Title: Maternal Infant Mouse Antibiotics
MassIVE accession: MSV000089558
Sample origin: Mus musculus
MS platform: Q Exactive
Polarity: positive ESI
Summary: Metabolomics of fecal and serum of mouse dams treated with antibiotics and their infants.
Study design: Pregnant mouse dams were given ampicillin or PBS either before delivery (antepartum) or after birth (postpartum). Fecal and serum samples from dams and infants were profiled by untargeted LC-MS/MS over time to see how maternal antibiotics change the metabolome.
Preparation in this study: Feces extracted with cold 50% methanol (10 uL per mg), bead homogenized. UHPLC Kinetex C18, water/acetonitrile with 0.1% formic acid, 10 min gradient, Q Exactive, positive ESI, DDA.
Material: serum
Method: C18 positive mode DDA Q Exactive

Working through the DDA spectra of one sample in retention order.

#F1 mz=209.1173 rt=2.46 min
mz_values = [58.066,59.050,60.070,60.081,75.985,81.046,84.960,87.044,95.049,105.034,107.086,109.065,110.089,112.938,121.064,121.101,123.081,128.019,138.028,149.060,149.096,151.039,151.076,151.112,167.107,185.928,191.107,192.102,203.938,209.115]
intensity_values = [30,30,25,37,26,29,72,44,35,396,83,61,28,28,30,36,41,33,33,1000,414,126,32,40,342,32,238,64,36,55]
ann = ["","","","","","","","C4H7O2+","","C7H5O+","C8H11+","C7H9O+","","","","","C8H11O+ (C4H6O2 lost)","","","C9H9O2+ (C3H8O lost)","C10H13O+ (C2H4O2 lost)","C8H7O3+ (C4H10 lost)","","C10H15O+ (C2H2O2 lost)","C10H15O2+ (C2H2O lost)","","C12H15O2+ (H2O lost)","","","C12H17O3+ precursor"]
Annotation: Ion formula C12H17O3+; adduct and structure open.

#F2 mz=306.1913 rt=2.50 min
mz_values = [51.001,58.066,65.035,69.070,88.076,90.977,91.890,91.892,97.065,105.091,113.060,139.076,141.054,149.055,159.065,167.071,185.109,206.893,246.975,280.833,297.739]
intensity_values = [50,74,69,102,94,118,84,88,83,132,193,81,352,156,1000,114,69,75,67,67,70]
ann = ["","C3H8N+","","C5H9+","C4H10NO+","","","","C6H9O+","C5H13O2+","C6H9O2+","C8H11O2+","C7H9O3+","","C7H11O4+","C9H11O3+","","","","",""]
Annotation: Ion formula C14H28NO6+; adduct and structure open.

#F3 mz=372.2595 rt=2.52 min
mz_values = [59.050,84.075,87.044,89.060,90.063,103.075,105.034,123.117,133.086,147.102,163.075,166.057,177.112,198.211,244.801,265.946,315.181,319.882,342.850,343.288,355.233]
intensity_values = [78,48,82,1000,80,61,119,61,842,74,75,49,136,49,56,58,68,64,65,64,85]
ann = ["C3H7O+","","C4H7O2+","C4H9O2+","","C5H11O2+","C7H5O+","C9H15+","C6H13O3+","C7H15O3+","C10H11O2+","","C8H17O4+","","","","","","","","C16H35O8+ (NH3 lost)"]
Annotation: Likely formula C16H34O8 ([M+NH4]+, ion C16H38NO8+).
Candidates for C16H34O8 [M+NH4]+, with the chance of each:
- CCOCCOCCOCCOCCOCCOCCOCCO 0.30
- not listed 0.70

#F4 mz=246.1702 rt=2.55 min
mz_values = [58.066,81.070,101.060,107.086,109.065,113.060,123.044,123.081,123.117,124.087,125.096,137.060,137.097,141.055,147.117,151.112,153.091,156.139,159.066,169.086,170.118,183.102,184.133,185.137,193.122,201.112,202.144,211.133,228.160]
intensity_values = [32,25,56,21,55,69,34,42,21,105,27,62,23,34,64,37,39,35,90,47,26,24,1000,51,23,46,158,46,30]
ann = ["","","C5H9O2+","","C7H9O+","C6H9O2+","","C8H11O+","","","","","","","C11H15+ (CH9NO4 lost)","","","","C7H11O4+ (C5H13N lost)","C9H13O3+ (C3H11NO lost)","","","C10H18NO2+ (C2H6O2 lost)","","","C10H17O4+ (C2H7N lost)","C10H20NO3+ (C2H4O lost)","C12H19O3+ (H2O + NH3 lost)",""]
Annotation: Ion formula C12H24NO4+; adduct and structure open.

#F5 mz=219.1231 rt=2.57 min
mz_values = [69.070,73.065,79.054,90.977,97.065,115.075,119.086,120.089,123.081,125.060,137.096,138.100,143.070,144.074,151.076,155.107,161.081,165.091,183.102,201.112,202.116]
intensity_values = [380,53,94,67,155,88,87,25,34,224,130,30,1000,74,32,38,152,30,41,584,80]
ann = ["C5H9+","C4H9O+","C6H7+","","C6H9O+","C6H11O2+","C9H11+","","","C7H9O2+ (C3H10O3 lost)","C9H13O+ (CH6O4 lost)","","C7H11O3+ (C3H8O2 lost)","","","","C7H13O4+ (C3H6O lost)","","C10H15O3+ (2 H2O lost)","C10H17O4+ (H2O lost)",""]
Annotation: Likely formula C10H18O5 ([M+H]+, ion C10H19O5+). Likely class: Hydroxy acids and derivatives.
Candidates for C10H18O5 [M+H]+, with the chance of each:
- 7-(3-hydroxypropoxy)-7-oxoheptanoic acid, O=C(O)CCCCCC(=O)OCCCO (in silico) 0.14
- CC(O)COC(=O)CCCCCC(=O)O (in silico) 0.03
- not listed 0.83

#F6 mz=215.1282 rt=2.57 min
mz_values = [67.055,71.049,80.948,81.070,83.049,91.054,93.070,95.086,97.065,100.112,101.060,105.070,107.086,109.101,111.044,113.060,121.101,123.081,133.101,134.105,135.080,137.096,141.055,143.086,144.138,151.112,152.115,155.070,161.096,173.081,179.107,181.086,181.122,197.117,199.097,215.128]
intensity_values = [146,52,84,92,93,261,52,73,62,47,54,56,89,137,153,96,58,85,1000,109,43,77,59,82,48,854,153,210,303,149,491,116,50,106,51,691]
ann = ["C5H7+","C4H7O+","","C6H9+","C5H7O+","C7H7+","C7H9+","C7H11+","C6H9O+","","C5H9O2+","C8H9+","C8H11+","C8H13+","C6H7O2+","C6H9O2+","C9H13+ (C2H6O4 lost)","C8H11O+ (C3H8O3 lost)","C10H13+ (CH6O4 lost)","","C9H11O+ (C2H8O3 lost)","C9H13O+ (C2H6O3 lost)","C7H9O3+ (C4H10O lost)","C11H11+ (H8O4 lost)","","C10H15O+ (CH2O2 + H2O lost)","","C8H11O3+ (C3H8O lost)","C11H13O+ (3 H2O lost)","C8H13O4+ (C3H6 lost)","C11H15O2+ (2 H2O lost)","C10H13O3+ (CH6O lost)","","C11H17O3+ (H2O lost)","C10H15O4+ (CH4 lost)","C11H19O4+ precursor"]
Annotation: Likely formula C11H18O4 ([M+H]+, ion C11H19O4+).

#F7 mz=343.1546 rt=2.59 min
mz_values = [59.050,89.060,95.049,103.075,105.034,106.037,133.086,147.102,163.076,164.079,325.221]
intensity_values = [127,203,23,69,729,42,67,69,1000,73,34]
ann = ["C3H7O+","","","C5H11O2+","C7H5O+","","","C7H15O3+","C10H11O2+","",""]
Annotation: Ion formula C20H23O5+; adduct and structure open. Likely class: Benzene and substituted derivatives.

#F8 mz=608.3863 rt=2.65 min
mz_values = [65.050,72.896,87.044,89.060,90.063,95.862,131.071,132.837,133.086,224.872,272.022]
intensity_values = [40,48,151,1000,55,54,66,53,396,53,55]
ann = ["","","C4H7O2+","C4H9O2+ from *CCOCCO","","","C6H11O3+","","C6H13O3+ from *CCOCCOCCO","",""]
Annotation: HO-PEG13-OH, OCCOCCOCCOCCOCCOCCOCCOCCOCCOCCOCCOCCOCCO; C26H54O14, [M+NH4]+. No standard was run. Likely class: Organooxygen compounds.
Candidates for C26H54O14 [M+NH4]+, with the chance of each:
- HO-PEG13-OH, OCCOCCOCCOCCOCCOCCOCCOCCOCCOCCOCCOCCOCCO 0.95
- not listed 0.05

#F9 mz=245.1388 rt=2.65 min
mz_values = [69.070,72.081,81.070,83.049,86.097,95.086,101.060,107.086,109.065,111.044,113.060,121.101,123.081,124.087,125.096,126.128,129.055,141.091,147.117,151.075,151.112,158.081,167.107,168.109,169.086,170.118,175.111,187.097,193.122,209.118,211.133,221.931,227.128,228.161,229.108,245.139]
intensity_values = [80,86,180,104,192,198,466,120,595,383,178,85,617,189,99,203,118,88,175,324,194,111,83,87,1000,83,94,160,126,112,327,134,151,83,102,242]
ann = ["C5H9+","","C6H9+","C5H7O+","","C7H11+","C5H9O2+","C8H11+","C7H9O+","C6H7O2+","C6H9O2+","C9H13+","C8H11O+","","C8H13O+","","C6H9O3+","C8H13O2+","C11H15+ (CH6O5 lost)","C9H11O2+ (C3H10O3 lost)","C10H15O+ (C2H6O4 lost)","","C10H15O2+ (C2H6O3 lost)","","C9H13O3+ (C3H8O2 lost)","","","C9H15O4+ (C3H6O lost)","","C12H17O3+ (2 H2O lost)","","","C12H19O4+ (H2O lost)","","C11H17O5+ (CH4 lost)","C12H21O5+ precursor"]
Annotation: Ion C12H21O5+; neutral C12H20O5, RDBE 3; structure open.

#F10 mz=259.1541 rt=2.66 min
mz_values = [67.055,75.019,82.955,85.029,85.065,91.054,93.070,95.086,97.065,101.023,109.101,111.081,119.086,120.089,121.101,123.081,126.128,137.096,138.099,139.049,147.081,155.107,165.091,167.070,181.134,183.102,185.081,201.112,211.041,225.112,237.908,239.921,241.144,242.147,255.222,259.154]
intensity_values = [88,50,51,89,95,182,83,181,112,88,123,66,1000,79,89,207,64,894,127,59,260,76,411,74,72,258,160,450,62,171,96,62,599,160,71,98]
ann = ["C5H7+","","","C4H5O2+","C5H9O+","C7H7+","C7H9+","C7H11+","C6H9O+","C4H5O3+","C8H13+","C7H11O+","C9H11+","","C9H13+","C8H11O+","","C9H13O+","","","C10H11O+","C9H15O2+","C10H13O2+ (C3H10O3 lost)","","","C10H15O3+ (C3H8O2 lost)","C9H13O4+ (C4H10O lost)","C10H17O4+ (C3H6O lost)","","C12H17O4+ (CH6O lost)","","","C13H21O4+ (H2O lost)","","","C13H23O5+ precursor"]
Annotation: Ion formula C13H23O5+; adduct and structure open.

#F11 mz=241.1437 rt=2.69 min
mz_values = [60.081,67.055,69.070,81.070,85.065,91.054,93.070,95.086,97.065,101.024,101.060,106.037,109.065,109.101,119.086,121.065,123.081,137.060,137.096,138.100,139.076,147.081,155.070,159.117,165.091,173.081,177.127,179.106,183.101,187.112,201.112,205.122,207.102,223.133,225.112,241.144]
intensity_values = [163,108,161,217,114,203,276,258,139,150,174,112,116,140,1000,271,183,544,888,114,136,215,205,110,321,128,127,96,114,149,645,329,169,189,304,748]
ann = ["","C5H7+","C5H9+","C6H9+","C5H9O+","C7H7+","C7H9+","C7H11+","C6H9O+","C4H5O3+","C5H9O2+","","C7H9O+","C8H13+","C9H11+","C8H9O+","C8H11O+","C8H9O2+","C9H13O+","","C8H11O2+","C10H11O+ (C3H10O3 lost)","C8H11O3+ (C5H10O lost)","C12H15+ (CH6O4 lost)","C10H13O2+ (C3H8O2 lost)","C8H13O4+ (C5H8 lost)","C12H17O+ (CH2O2 + H2O lost)","C11H15O2+ (C2H6O2 lost)","C10H15O3+ (C3H6O lost)","C13H15O+ (3 H2O lost)","C10H17O4+ (C3H4 lost)","C13H17O2+ (2 H2O lost)","C12H15O3+ (CH6O lost)","C13H19O3+ (H2O lost)","C12H17O4+ (CH4 lost)","C13H21O4+ precursor"]
Annotation: Ion formula C13H21O4+; adduct and structure open.

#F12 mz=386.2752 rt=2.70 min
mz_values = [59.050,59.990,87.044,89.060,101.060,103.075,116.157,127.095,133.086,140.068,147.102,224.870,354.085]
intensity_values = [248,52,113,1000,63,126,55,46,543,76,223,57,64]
ann = ["C3H7O+","","C4H7O2+","C4H9O2+","C5H9O2+","C5H11O2+","","","C6H13O3+","","C7H15O3+","",""]
Annotation: Likely formula C17H36O8 ([M+NH4]+, ion C17H40NO8+). Likely class: Organooxygen compounds.

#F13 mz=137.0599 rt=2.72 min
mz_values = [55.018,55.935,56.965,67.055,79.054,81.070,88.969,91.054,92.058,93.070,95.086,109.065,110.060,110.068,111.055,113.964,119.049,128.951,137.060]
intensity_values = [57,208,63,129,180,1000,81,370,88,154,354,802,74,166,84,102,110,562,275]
ann = ["C3H3O+ (C5H6O lost)","","","C5H7+ (C3H2O2 lost)","C6H7+ (C2H2O2 lost)","C6H9+ (C2O2 lost)","","C7H7+ (CH2O2 lost)","","C7H9+ (CO2 lost)","","C7H9O+ (CO lost)","","","","","C8H7O+ (H2O lost)","","C8H9O2+ precursor"]
Annotation: Ion formula C8H9O2+; adduct and structure open.

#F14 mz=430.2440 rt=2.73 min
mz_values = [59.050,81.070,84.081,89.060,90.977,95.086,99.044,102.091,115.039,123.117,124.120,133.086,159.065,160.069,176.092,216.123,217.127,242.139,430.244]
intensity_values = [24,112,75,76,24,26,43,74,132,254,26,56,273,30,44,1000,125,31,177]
ann = ["","C6H9+","C5H10N+","C4H9O2+","","","C5H7O2+","C5H12NO+","C5H7O3+","C9H15+","","C6H13O3+","C7H11O4+","","C7H14NO4+","C10H18NO4+","","","C21H36NO8+ precursor"]
Annotation: Likely formula C21H35NO8 ([M+H]+, ion C21H36NO8+).
Candidates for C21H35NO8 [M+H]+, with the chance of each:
- COC(=O)CCC(=O)OCCN1C(C)(C)CC(OC(=O)CCC(=O)OC)CC1(C)C 0.58
- not listed 0.42

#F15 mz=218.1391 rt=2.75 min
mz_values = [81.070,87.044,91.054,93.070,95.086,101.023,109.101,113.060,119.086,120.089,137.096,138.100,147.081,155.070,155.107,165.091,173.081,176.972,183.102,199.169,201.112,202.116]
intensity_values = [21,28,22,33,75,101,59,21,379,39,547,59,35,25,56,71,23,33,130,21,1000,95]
ann = ["","","","","C7H11+","C4H5O3+","C8H13+","","C9H11+ (CH9NO4 lost)","","C9H13O+ (CH7NO3 lost)","","","","C9H15O2+ (CH5NO2 lost)","C10H13O2+ (2 H2O + NH3 lost)","","","C10H15O3+ (H2O + NH3 lost)","","C10H17O4+ (NH3 lost)",""]
Annotation: Ion formula C10H20NO4+; adduct and structure open.

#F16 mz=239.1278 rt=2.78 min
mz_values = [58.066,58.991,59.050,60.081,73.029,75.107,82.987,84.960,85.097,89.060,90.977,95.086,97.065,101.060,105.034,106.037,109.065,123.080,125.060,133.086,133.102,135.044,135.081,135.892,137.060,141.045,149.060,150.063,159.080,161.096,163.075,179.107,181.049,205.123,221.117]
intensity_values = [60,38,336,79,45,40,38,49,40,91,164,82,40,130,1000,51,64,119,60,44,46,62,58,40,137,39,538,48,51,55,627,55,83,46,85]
ann = ["","","C3H7O+","","C3H5O2+","","","","","C4H9O2+","","C7H11+","C6H9O+","C5H9O2+","C7H5O+","","C7H9O+","C8H11O+","C7H9O2+","C6H13O3+","C10H13+","C8H7O2+","C9H11O+","","C8H9O2+","","C9H9O2+ (C4H10O2 lost)","","C11H11O+ (C2H8O3 lost)","C11H13O+ (C2H6O3 lost)","C10H11O2+ (C3H8O2 lost)","C11H15O2+ (C2H4O2 lost)","C9H9O4+ (C4H10 lost)","","C13H17O3+ (H2O lost)"]
Annotation: Best ion formula, uncertain: C13H19O4+.

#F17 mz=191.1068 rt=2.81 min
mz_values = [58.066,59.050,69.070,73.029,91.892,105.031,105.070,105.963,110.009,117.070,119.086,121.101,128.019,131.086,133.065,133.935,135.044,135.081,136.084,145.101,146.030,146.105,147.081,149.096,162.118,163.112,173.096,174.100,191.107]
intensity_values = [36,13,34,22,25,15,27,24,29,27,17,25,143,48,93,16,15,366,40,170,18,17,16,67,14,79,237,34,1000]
ann = ["","","C5H9+","C3H5O2+","","","C8H9+ (C4H6O2 lost)","","","C9H9+ (C3H6O2 lost)","C9H11+ (C3H4O2 lost)","C9H13+ (C3H2O2 lost)","","C10H11+ (C2H4O2 lost)","C9H9O+ (C3H6O lost)","","C8H7O2+ (C4H8 lost)","C9H11O+ (C3H4O lost)","","C11H13+ (CH2O2 lost)","","","C10H11O+ (C2H4O lost)","C10H13O+ (C2H2O lost)","","C11H15O+ (CO lost)","C12H13O+ (H2O lost)","","C12H15O2+ precursor"]
Annotation: Ion formula C12H15O2+; adduct and structure open.

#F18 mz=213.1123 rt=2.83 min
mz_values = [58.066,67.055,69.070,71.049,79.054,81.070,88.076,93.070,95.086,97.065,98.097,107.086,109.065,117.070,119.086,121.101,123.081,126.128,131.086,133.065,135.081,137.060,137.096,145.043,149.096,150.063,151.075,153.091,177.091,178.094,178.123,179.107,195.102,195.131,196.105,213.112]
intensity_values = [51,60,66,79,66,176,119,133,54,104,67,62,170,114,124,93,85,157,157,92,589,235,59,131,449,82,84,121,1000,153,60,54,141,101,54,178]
ann = ["","C5H7+","C5H9+","C4H7O+","C6H7+","C6H9+","","C7H9+","C7H11+","C6H9O+","","C8H11+","C7H9O+","C9H9+ (C2H8O4 lost)","C9H11+ (C2H6O4 lost)","C9H13+ (C2H4O4 lost)","C8H11O+ (C3H6O3 lost)","","C10H11+ (CH6O4 lost)","C9H9O+ (C2H8O3 lost)","C9H11O+ (C2H6O3 lost)","C8H9O2+ (C3H8O2 lost)","C9H13O+ (C2H4O3 lost)","","C10H13O+ (CH2O2 + H2O lost)","","C9H11O2+ (C2H6O2 lost)","C9H13O2+ (C2H4O2 lost)","C11H13O2+ (2 H2O lost)","","","","C11H15O3+ (H2O lost)","","","C11H17O4+ precursor"]
Annotation: Likely formula C11H16O4 ([M+H]+, ion C11H17O4+).
